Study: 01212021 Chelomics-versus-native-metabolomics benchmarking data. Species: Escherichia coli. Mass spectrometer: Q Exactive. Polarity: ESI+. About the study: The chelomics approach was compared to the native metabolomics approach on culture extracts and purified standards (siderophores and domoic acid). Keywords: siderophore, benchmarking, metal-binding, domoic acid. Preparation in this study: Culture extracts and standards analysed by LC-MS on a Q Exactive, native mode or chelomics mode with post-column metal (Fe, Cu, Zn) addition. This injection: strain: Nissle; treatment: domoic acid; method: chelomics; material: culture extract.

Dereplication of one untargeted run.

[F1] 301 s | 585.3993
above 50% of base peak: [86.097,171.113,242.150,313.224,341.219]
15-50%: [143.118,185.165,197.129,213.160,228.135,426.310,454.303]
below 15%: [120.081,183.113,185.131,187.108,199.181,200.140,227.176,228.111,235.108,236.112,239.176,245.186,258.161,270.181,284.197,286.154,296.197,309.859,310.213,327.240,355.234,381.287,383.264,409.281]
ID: Likely formula C28H52N6O7 ([M+H]+, ion C28H53N6O7+).

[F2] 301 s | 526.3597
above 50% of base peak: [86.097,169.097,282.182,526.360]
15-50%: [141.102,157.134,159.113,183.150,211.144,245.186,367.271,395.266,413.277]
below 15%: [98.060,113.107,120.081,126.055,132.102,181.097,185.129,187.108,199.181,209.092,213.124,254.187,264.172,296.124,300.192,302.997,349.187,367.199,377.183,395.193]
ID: Peaks explained: 282.182 C14H24N3O3+, 169.097 C8H13N2O2+. Likely formula C26H47N5O6 ([M+H]+, ion C26H48N5O6+). Likely class: Polypeptides.
Chance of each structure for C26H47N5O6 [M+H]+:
CC(C)CC(N)C(=O)N1CCCC1C(=O)NC(C)C(=O)NC(CC(C)C)C(=O)NC(CC(C)C)C(=O)O, p=13%
none of these, p=87%

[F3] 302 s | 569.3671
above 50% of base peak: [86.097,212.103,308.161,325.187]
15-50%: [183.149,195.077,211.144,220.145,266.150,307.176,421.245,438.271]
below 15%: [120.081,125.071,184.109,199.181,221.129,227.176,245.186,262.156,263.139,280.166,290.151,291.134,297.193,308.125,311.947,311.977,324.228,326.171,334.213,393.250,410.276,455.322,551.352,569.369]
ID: Likely formula C27H48N6O7 ([M+H]+, ion C27H49N6O7+).

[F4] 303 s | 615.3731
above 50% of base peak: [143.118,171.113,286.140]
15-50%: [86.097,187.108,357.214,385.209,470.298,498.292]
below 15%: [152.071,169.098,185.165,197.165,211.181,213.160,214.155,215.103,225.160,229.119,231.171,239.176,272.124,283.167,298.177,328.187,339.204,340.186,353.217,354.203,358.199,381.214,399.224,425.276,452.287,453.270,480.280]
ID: Assigned ions: 286.140 C12H20N3O5+, 143.118 C7H15N2O+. Likely formula C28H50N6O9 ([M+H]+, ion C28H51N6O9+). Likely class: Carboxylic acids and derivatives.

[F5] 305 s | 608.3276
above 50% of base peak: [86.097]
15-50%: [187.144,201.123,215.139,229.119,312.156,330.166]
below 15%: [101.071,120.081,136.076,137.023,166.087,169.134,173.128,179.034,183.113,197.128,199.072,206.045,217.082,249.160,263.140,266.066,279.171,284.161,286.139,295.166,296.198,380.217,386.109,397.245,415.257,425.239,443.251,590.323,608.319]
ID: Likely formula C29H45N5O9 ([M+H]+, ion C29H46N5O9+).

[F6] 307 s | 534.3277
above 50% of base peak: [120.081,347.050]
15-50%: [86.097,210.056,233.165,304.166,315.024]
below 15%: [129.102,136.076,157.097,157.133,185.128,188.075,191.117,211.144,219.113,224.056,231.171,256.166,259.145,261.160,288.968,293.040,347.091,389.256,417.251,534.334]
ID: Likely formula C27H43N5O6 ([M+H]+, ion C27H44N5O6+). Likely class: Polypeptides.

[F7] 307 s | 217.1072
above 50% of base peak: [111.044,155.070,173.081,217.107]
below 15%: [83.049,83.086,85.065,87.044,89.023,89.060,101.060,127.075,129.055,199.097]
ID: Assigned ions: 173.081 C8H13O4+, 155.070 C8H11O3+. Ion formula C10H17O5+; adduct and structure open.

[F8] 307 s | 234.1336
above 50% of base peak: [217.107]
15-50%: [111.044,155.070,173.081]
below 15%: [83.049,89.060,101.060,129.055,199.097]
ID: Fragment formulas: 217.107 C10H17O5+, 199.097 C10H15O4+, 173.081 C8H13O4+, 155.070 C8H11O3+, 129.055 C6H9O3+, 111.044 C6H7O2+. Ion formula C10H20NO5+; adduct and structure open.

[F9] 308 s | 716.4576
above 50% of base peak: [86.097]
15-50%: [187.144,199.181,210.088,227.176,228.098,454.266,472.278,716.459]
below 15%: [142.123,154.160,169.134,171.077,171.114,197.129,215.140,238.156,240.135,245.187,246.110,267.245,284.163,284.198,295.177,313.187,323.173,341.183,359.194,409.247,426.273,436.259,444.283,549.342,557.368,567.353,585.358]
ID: Assigned ions: 227.176 C12H23N2O2+, 199.181 C11H23N2O+, 86.097 C5H12N+. Likely formula C33H61N7O10 ([M+H]+, ion C33H62N7O10+). Likely class: Carboxylic acids and derivatives.

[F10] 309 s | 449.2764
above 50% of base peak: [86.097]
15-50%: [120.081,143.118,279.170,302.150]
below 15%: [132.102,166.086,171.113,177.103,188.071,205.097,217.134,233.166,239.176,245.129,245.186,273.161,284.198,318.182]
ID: Assigned ions: 143.118 C7H15N2O+, 120.081 C8H10N+, 86.097 C5H12N+. Likely formula C23H36N4O5 ([M+H]+, ion C23H37N4O5+). Likely class: Polypeptides.

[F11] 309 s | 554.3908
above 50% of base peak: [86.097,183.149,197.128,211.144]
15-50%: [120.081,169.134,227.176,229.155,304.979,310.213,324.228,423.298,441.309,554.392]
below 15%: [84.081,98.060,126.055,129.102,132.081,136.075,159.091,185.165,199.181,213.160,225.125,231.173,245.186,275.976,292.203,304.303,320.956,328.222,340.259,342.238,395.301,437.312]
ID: Assigned ions: 310.213 C16H28N3O3+, 211.144 C11H19N2O2+, 197.128 C10H17N2O2+, 183.149 C10H19N2O+, 169.134 C9H17N2O+, 86.097 C5H12N+. Likely formula C28H51N5O6 ([M+H]+, ion C28H52N5O6+). Likely class: Polypeptides.

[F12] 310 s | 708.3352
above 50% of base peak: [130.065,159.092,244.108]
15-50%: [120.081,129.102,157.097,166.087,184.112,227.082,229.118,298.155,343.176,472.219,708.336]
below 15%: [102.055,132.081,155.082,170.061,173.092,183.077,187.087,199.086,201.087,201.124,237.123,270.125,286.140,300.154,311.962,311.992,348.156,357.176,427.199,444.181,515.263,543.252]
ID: Main product ions: 244.108 C13H14N3O2+, 166.087 C9H12NO2+, 159.092 C10H11N2+, 130.065 C9H8N+. Likely formula C35H45N7O9 ([M+H]+, ion C35H46N7O9+). Likely class: Polypeptides.
Chance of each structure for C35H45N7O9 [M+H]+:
CC(NC(=O)C(CCC(=O)O)NC(=O)C(NC(=O)CNC(=O)C(N)Cc1c[nH]c2ccccc12)C(C)C)C(=O)NC(Cc1ccccc1)C(=O)O (in silico), p=12%
none of these, p=88%
